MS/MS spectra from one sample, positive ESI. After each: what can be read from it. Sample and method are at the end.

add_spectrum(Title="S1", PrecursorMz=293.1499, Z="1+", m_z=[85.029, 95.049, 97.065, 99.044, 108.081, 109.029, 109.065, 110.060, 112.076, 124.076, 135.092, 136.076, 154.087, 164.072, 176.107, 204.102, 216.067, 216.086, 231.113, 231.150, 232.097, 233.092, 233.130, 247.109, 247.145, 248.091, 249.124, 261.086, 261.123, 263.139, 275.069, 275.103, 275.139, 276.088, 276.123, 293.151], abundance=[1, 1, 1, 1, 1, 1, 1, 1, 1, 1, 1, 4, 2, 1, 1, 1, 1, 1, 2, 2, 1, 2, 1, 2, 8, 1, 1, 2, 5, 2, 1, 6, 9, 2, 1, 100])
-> Composition C15H21N2O4+; not identified further. RT 2.4 min.
Peak assignments: 85.029: C4H5O2+; 95.049: C6H7O+; 97.065: C6H9O+; 99.044: C5H7O2+; 108.081: C7H10N+; 109.029: C6H5O2+; 109.065: C7H9O+; 110.060: C6H8NO+; 112.076: C6H10NO+; 124.076: C7H10NO+; 135.092: C8H11N2+; 136.076: C8H10NO+; 154.087: C8H12NO2+; 176.107: C11H14NO+; 204.102: C12H14NO2+; 231.113: C13H15N2O2+; 231.150: C14H19N2O+; 232.097: C13H14NO3+; 233.092: C12H13N2O3+; 247.109: C13H15N2O3+; 247.145: C14H19N2O2+; 249.124: C13H17N2O3+; 261.123: C14H17N2O3+; 263.139: C14H19N2O3+; 275.139: C15H19N2O3+; 276.123: C15H18NO4+; 293.151: precursor

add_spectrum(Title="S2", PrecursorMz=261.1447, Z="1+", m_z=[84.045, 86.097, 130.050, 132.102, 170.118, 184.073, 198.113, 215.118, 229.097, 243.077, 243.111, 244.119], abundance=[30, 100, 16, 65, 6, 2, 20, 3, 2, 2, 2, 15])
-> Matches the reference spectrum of gamma-Glutamylleucine. Formula C11H20N2O5, ion [M+H]+, structure CC(C)CC(N=C(O)CCC(N)C(=O)O)C(=O)O. Isomers are not excluded. Belongs to Organic acids and derivatives > Carboxylic acids and derivatives. RT 2.4 min.
Peak assignments: 84.045: C4H6NO+; 86.097: C5H12N+; 130.050: C5H8NO3+; 132.102: C6H14NO2+; 170.118: C9H16NO2+; 198.113: C10H16NO3+; 244.119: C11H18NO5+

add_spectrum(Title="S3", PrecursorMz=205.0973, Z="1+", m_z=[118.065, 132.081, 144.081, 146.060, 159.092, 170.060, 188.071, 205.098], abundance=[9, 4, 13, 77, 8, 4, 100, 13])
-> Tryptophan, C11H12N2O2, [M+H]+, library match (level 2). SMILES NC(Cc1c[nH]c2ccccc12)C(=O)O Ambiguous: O=C(O)CNCc1c[nH]c2ccccc12 fits too. Belongs to Organoheterocyclic compounds > Indoles and derivatives. RT 2.4 min.
Peak assignments: 118.065: C8H8N+; 132.081: C9H10N+; 144.081: C10H10N+; 146.060: C9H8NO+; 159.092: C10H11N2+; 170.060: C11H8NO+; 188.071: C11H10NO2+; 205.098: precursor

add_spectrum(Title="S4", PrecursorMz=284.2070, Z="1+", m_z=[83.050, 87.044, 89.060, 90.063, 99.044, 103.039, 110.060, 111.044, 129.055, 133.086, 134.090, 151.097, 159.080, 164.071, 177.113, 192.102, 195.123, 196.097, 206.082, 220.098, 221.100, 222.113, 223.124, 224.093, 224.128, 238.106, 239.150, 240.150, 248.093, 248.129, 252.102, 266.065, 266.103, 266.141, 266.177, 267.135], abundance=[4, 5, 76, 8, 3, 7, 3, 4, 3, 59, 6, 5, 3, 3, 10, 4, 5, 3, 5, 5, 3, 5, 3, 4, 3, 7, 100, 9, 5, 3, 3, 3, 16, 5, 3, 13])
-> Ion C12H30NO6+, likely [M+NH4]+ of C12H26O6; structure open. Class: Organooxygen compounds. RT 2.4 min.
Peak assignments: 87.044: C4H7O2+; 89.060: C4H9O2+; 103.039: C4H7O3+; 133.086: C6H13O3+; 151.097: C6H15O4+; 195.123: C8H19O5+; 239.150: C10H23O6+
Chance of each structure for C12H26O6 [M+NH4]+: 3,6,9,12,15-Pentaoxaheptadecan-1-ol, CCOCCOCCOCCOCCOCCO (41%); other (59%)

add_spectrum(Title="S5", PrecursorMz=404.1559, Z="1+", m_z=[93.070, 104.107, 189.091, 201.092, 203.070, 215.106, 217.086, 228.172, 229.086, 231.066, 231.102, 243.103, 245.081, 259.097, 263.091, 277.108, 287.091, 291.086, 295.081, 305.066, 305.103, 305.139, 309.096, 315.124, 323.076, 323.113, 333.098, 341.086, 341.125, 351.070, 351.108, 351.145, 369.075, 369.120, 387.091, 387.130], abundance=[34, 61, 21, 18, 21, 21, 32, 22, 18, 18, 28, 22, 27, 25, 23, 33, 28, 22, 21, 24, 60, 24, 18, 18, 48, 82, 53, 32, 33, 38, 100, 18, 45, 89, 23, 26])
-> Composition C17H26NO10+; not identified further. RT 2.5 min.
Peak assignments: 93.070: C7H9+; 189.091: C12H13O2+; 201.092: C13H13O2+; 203.070: C12H11O3+; 215.106: C14H15O2+; 217.086: C13H13O3+; 229.086: C14H13O3+; 231.102: C14H15O3+; 243.103: C15H15O3+; 245.081: C14H13O4+; 259.097: C15H15O4+; 263.091: C14H15O5+; 277.108: C15H17O5+; 287.091: C16H15O5+; 291.086: C15H15O6+; 295.081: C14H15O7+; 305.066: C15H13O7+; 305.103: C16H17O6+; 323.076: C15H15O8+; 323.113: C16H19O7+; 333.098: C17H17O7+; 351.108: C17H19O8+; 387.130: C17H23O10+

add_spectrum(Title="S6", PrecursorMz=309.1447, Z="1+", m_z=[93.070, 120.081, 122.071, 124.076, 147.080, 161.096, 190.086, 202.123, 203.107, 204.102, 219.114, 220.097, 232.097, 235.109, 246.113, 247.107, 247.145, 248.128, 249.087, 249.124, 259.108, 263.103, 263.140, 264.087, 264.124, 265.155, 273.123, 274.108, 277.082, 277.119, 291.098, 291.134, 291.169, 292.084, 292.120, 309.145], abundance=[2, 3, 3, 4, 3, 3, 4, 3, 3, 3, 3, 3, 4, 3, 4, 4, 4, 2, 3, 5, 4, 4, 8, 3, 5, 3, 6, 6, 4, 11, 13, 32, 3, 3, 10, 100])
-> Composition C15H21N2O5+; not identified further. RT 2.5 min.
Peak assignments: 93.070: C7H9+; 120.081: C8H10N+; 124.076: C7H10NO+; 147.080: C10H11O+; 161.096: C11H13O+; 190.086: C11H12NO2+; 202.123: C13H16NO+; 203.107: C13H15O2+; 204.102: C12H14NO2+; 219.114: C12H15N2O2+; 220.097: C12H14NO3+; 232.097: C13H14NO3+; 246.113: C14H16NO3+; 247.107: C13H15N2O3+; 247.145: C14H19N2O2+; 248.128: C14H18NO3+; 249.087: C12H13N2O4+; 249.124: C13H17N2O3+; 259.108: C14H15N2O3+; 263.103: C13H15N2O4+; 263.140: C14H19N2O3+; 264.087: C13H14NO5+; 264.124: C14H18NO4+; 265.155: C14H21N2O3+; 274.108: C15H16NO4+; 277.119: C14H17N2O4+; 291.134: C15H19N2O4+; 309.145: precursor

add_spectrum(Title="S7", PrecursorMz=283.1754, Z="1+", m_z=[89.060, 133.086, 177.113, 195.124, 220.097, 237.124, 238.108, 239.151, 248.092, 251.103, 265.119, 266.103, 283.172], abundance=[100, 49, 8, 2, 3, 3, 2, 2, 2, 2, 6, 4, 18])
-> Hexaethylene glycol, C12H26O7, [M+H]+, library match (level 2). SMILES OCCOCCOCCOCCOCCOCCO. Belongs to Organic oxygen compounds / Organooxygen compounds. RT 2.5 min.
Peak assignments: 89.060: C4H9O2+ (*CCOCCO); 133.086: C6H13O3+ (*CCOCCOCCO); 177.113: C8H17O4+ (*CCOCCOCCOCCO)

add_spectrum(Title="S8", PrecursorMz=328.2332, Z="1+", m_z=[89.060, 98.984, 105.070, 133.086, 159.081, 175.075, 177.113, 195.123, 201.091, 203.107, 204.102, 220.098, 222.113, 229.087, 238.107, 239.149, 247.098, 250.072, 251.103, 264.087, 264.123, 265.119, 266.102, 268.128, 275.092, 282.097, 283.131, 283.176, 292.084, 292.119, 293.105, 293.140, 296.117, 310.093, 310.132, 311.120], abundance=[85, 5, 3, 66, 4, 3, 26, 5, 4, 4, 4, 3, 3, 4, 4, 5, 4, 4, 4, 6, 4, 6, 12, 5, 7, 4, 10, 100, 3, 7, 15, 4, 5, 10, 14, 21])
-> Ion C14H34NO7+, likely [M+NH4]+ of C14H30O7; structure open. Class: Organooxygen compounds. RT 2.6 min.
Peak assignments: 89.060: C4H9O2+; 133.086: C6H13O3+; 177.113: C8H17O4+; 195.123: C8H19O5+; 239.149: C10H23O6+; 283.176: C12H27O7+

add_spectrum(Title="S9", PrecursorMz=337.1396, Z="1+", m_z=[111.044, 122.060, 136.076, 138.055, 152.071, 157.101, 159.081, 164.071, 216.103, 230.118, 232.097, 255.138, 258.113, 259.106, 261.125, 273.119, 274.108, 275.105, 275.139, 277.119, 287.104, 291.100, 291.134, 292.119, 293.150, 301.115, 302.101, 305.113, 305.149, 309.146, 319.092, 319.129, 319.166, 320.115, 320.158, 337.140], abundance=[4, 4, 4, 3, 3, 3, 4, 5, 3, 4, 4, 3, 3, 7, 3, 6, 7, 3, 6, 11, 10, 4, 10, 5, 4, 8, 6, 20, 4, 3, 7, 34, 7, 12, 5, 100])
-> Composition C16H21N2O6+; not identified further. RT 2.7 min.
Peak assignments: 111.044: C6H7O2+; 122.060: C7H8NO+; 136.076: C8H10NO+; 138.055: C7H8NO2+; 152.071: C8H10NO2+; 157.101: C12H13+; 159.081: C11H11O+; 164.071: C9H10NO2+; 216.103: C13H14NO2+; 230.118: C14H16NO2+; 232.097: C13H14NO3+; 258.113: C15H16NO3+; 259.106: C11H17NO6+•; 261.125: C14H17N2O3+; 274.108: C15H16NO4+; 275.139: C15H19N2O3+; 277.119: C14H17N2O4+; 287.104: C15H15N2O4+; 291.134: C15H19N2O4+; 292.119: C15H18NO5+; 293.150: C15H21N2O4+; 305.113: C15H17N2O5+; 319.129: C16H19N2O5+; 337.140: precursor

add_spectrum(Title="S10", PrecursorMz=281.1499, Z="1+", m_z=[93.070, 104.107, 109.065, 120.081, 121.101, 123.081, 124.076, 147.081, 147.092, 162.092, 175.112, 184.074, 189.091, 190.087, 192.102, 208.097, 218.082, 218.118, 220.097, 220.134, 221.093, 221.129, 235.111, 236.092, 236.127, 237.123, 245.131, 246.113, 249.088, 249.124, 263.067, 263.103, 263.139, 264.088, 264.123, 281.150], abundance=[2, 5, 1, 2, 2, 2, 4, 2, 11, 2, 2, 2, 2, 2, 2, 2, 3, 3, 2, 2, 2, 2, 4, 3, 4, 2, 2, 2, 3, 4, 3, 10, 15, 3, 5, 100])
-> Composition C14H21N2O4+; not identified further. RT 2.7 min.
Peak assignments: 93.070: C7H9+; 104.107: C5H14NO+; 109.065: C7H9O+; 120.081: C8H10N+; 121.101: C9H13+; 123.081: C8H11O+; 124.076: C7H10NO+; 147.081: C10H11O+; 147.092: C9H11N2+; 162.092: C10H12NO+; 175.112: C12H15O+; 184.074: C9H12O4+•; 189.091: C12H13O2+; 190.087: C11H12NO2+; 192.102: C11H14NO2+; 208.097: C11H14NO3+; 218.082: C12H12NO3+; 218.118: C13H16NO2+; 220.097: C12H14NO3+; 220.134: C13H18NO2+; 221.093: C11H13N2O3+; 221.129: C12H17N2O2+; 236.092: C12H14NO4+; 237.123: C12H17N2O3+; 246.113: C14H16NO3+; 249.124: C13H17N2O3+; 263.139: C14H19N2O3+; 264.123: C14H18NO4+; 281.150: precursor

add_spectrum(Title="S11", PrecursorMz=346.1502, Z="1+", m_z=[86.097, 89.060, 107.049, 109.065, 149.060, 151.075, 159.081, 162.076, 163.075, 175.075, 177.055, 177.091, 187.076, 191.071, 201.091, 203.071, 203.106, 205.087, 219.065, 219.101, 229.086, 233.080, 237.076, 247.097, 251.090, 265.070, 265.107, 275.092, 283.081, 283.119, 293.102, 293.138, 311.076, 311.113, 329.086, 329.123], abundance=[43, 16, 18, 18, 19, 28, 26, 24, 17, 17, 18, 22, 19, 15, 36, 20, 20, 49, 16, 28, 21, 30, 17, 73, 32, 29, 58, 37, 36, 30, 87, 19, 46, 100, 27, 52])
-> Composition C15H24NO8+; not identified further. RT 2.7 min.
Peak assignments: 89.060: C4H9O2+; 107.049: C7H7O+; 109.065: C7H9O+; 149.060: C9H9O2+; 151.075: C9H11O2+; 159.081: C11H11O+; 162.076: C6H12NO4+; 163.075: C10H11O2+; 175.075: C11H11O2+; 177.055: C10H9O3+; 177.091: C11H13O2+; 187.076: C12H11O2+; 201.091: C13H13O2+; 203.071: C12H11O3+; 203.106: C13H15O2+; 205.087: C12H13O3+; 219.065: C12H11O4+; 229.086: C14H13O3+; 233.080: C13H13O4+; 237.076: C12H13O5+; 247.097: C14H15O4+; 265.070: C13H13O6+; 265.107: C14H17O5+; 275.092: C15H15O5+; 283.081: C13H15O7+; 293.102: C15H17O6+; 311.113: C15H19O7+; 329.123: C15H21O8+

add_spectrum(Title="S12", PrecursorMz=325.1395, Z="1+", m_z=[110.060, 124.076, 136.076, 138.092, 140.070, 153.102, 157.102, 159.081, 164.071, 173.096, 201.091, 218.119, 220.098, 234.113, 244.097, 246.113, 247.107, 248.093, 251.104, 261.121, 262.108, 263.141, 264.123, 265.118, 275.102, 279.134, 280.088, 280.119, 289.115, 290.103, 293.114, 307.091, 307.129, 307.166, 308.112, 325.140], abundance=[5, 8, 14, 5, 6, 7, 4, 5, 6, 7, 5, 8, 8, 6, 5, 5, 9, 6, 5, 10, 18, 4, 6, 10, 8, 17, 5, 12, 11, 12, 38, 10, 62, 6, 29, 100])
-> Composition C15H21N2O6+; not identified further. RT 2.7 min.
Peak assignments: 110.060: C6H8NO+; 124.076: C7H10NO+; 136.076: C8H10NO+; 138.092: C8H12NO+; 140.070: C7H10NO2+; 153.102: C8H13N2O+; 157.102: C12H13+; 159.081: C11H11O+; 164.071: C9H10NO2+; 173.096: C12H13O+; 201.091: C13H13O2+; 218.119: C13H16NO2+; 220.098: C12H14NO3+; 234.113: C13H16NO3+; 244.097: C14H14NO3+; 246.113: C14H16NO3+; 248.093: C13H14NO4+; 251.104: C12H15N2O4+; 262.108: C14H16NO4+; 264.123: C14H18NO4+; 265.118: C13H17N2O4+; 275.102: C14H15N2O4+; 279.134: C14H19N2O4+; 280.119: C14H18NO5+; 290.103: C15H16NO5+; 293.114: C14H17N2O5+; 307.129: C15H19N2O5+; 325.140: precursor

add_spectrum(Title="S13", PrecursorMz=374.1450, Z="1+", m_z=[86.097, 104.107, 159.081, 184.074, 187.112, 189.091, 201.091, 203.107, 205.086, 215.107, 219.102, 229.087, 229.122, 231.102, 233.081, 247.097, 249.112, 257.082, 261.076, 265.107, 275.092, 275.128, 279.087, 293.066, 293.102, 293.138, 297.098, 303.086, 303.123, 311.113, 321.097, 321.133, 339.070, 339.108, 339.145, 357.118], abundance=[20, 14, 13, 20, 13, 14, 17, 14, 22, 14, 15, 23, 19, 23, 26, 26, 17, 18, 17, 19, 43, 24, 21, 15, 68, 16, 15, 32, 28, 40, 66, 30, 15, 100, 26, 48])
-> Composition C16H24NO9+; not identified further. RT 2.8 min.
Peak assignments: 159.081: C11H11O+; 184.074: C9H12O4+•; 187.112: C13H15O+; 189.091: C12H13O2+; 201.091: C13H13O2+; 203.107: C13H15O2+; 205.086: C12H13O3+; 215.107: C14H15O2+; 219.102: C13H15O3+; 229.087: C14H13O3+; 229.122: C15H17O2+; 231.102: C14H15O3+; 233.081: C13H13O4+; 247.097: C14H15O4+; 249.112: C14H17O4+; 257.082: C15H13O4+; 261.076: C14H13O5+; 265.107: C14H17O5+; 275.092: C15H15O5+; 279.087: C14H15O6+; 293.066: C14H13O7+; 293.102: C15H17O6+; 297.098: C14H17O7+; 303.086: C16H15O6+; 311.113: C15H19O7+; 321.097: C16H17O7+; 339.108: C16H19O8+; 357.118: C16H21O9+

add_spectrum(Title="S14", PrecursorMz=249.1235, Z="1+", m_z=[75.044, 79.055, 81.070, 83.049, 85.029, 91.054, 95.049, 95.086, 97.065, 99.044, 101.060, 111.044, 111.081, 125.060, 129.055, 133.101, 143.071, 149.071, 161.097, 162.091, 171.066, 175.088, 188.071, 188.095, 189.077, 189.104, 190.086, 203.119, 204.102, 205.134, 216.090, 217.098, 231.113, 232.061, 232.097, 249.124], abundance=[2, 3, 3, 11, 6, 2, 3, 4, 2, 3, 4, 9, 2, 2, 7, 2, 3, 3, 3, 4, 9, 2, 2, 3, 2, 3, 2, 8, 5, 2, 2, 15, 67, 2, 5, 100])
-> Composition C13H17N2O3+; not identified further. RT 2.8 min.
Peak assignments: 81.070: C6H9+; 83.049: C5H7O+; 85.029: C4H5O2+; 95.086: C7H11+; 99.044: C5H7O2+; 101.060: C5H9O2+; 111.044: C6H7O2+; 129.055: C6H9O3+; 143.071: C7H11O3+; 149.071: C8H9N2O+; 161.097: C11H13O+; 162.091: C10H12NO+; 204.102: C12H14NO2+; 217.098: C12H13N2O2+; 231.113: C13H15N2O2+; 232.097: C13H14NO3+; 249.124: precursor

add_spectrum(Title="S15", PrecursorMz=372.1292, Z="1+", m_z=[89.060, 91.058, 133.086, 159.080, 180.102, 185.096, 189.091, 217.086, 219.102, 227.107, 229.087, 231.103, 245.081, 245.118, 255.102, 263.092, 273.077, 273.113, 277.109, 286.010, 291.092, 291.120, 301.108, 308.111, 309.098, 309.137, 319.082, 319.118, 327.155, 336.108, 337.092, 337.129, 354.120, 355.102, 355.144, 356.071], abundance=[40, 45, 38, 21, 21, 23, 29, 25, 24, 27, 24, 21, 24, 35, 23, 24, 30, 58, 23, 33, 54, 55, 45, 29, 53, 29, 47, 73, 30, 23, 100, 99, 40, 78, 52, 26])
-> Composition C16H22NO9+; not identified further. RT 2.8 min.
Peak assignments: 89.060: C4H9O2+; 133.086: C6H13O3+; 159.080: C11H11O+; 180.102: C10H14NO2+; 185.096: C13H13O+; 189.091: C12H13O2+; 217.086: C13H13O3+; 219.102: C13H15O3+; 227.107: C15H15O2+; 229.087: C14H13O3+; 231.103: C14H15O3+; 245.081: C14H13O4+; 245.118: C15H17O3+; 263.092: C14H15O5+; 273.077: C15H13O5+; 309.098: C15H17O7+; 319.082: C16H15O7+; 336.108: C16H18NO7+; 337.092: C16H17O8+; 354.120: C16H20NO8+

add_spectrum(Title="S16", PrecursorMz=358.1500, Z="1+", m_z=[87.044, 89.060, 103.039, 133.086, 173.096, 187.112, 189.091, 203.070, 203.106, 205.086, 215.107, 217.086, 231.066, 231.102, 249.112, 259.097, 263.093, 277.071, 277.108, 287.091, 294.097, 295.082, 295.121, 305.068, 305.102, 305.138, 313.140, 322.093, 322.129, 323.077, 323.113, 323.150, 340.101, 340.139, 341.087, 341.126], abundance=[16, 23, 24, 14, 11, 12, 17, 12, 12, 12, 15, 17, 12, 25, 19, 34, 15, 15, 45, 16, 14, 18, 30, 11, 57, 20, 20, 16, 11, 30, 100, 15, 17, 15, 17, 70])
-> Ion C16H24NO8+, likely [M+NH4]+ of C16H20O8; structure open. RT 2.8 min.
Peak assignments: 87.044: C4H7O2+; 89.060: C4H9O2+; 103.039: C4H7O3+; 133.086: C6H13O3+; 173.096: C12H13O+; 187.112: C13H15O+; 189.091: C12H13O2+; 203.106: C13H15O2+; 205.086: C12H13O3+; 215.107: C14H15O2+; 217.086: C13H13O3+; 231.066: C13H11O4+; 231.102: C14H15O3+; 249.112: C14H17O4+; 259.097: C15H15O4+; 277.071: C14H13O6+; 277.108: C15H17O5+; 294.097: C14H16NO6+; 295.082: C14H15O7+; 305.102: C16H17O6+; 322.129: C16H20NO6+; 323.113: C16H19O7+; 340.139: C16H22NO7+

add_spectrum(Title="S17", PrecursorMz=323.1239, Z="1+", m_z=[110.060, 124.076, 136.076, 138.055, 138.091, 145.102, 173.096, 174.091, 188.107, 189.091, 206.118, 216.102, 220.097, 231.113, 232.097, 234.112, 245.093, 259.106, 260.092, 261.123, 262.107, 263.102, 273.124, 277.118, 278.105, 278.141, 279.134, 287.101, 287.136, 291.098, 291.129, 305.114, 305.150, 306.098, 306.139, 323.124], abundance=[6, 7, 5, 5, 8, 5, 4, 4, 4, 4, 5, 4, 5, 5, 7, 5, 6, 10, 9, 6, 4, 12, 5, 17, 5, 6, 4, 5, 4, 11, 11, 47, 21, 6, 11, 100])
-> Composition C15H19N2O6+; not identified further. RT 2.8 min.
Peak assignments: 110.060: C6H8NO+; 124.076: C7H10NO+; 136.076: C8H10NO+; 138.055: C7H8NO2+; 138.091: C8H12NO+; 145.102: C11H13+; 173.096: C12H13O+; 174.091: C11H12NO+; 188.107: C12H14NO+; 189.091: C12H13O2+; 206.118: C12H16NO2+; 216.102: C13H14NO2+; 220.097: C12H14NO3+; 231.113: C13H15N2O2+; 232.097: C13H14NO3+; 234.112: C13H16NO3+; 245.093: C13H13N2O3+; 260.092: C14H14NO4+; 261.123: C14H17N2O3+; 262.107: C14H16NO4+; 263.102: C13H15N2O4+; 277.118: C14H17N2O4+; 279.134: C14H19N2O4+; 291.098: C14H15N2O5+; 305.114: C15H17N2O5+; 306.098: C15H16NO6+; 323.124: precursor

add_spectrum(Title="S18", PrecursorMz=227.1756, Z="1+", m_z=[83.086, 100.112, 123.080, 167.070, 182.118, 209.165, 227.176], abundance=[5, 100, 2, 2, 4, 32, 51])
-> Composition C12H23N2O2+; not identified further. RT 2.8 min.
Peak assignments: 83.086: C6H11+; 100.112: C6H14N+; 209.165: C12H21N2O+; 227.176: precursor

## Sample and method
Source given for the study: Ocean Environmental Samples
Acquired on: Q Exactive
Study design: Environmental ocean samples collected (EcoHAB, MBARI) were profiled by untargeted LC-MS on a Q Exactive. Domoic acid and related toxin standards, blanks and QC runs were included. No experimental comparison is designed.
Run details: method: Q Exactive
Title: 220420 EcoHABMBARI0421 EnvMetabOrbi
Tags: Ocean
MassIVE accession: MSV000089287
